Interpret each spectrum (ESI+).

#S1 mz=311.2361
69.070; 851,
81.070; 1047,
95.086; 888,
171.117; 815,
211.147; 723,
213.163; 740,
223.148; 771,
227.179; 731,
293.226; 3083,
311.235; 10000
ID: Ion formula probably C22H31O+. RT = 432 s.
Fragment ions: 69.070: C5H9+; 81.070: C6H9+; 95.086: C7H11+; 171.117: C13H15+; 211.147: C16H19+; 213.163: C16H21+ loss of C6H10O; 223.148: C17H19+ loss of C5H12O; 227.179: C17H23+ loss of C5H8O; 293.226: C22H29+ loss of H2O; 311.235: precursor

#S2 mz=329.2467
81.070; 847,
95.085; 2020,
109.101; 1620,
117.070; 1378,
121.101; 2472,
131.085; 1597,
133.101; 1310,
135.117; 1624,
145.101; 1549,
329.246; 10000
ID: The ion is C22H33O2+. RT = 432 s.
Fragment ions: 81.070: C6H9+; 95.085: C7H11+; 109.101: C8H13+; 117.070: C9H9+; 121.101: C9H13+; 131.085: C10H11+; 133.101: C10H13+; 135.117: C10H15+; 145.101: C11H13+; 329.246: precursor

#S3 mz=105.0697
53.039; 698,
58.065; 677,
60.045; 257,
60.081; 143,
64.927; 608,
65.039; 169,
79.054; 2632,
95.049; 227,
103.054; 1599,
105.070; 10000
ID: The ion is C8H9+. RT = 435 s.
Fragment ions: 53.039: C4H5+ loss of C4H4; 65.039: C5H5+ loss of C3H4; 79.054: C6H7+ loss of C2H2; 105.070: precursor

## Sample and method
Species: Mus musculus
Acquired on: Q Exactive
Method: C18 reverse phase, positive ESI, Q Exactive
Material: kidney
Sex: female
Extract: methanol-water (1:1)
Study: ABX 3D Mouse Plates 17-21
Repository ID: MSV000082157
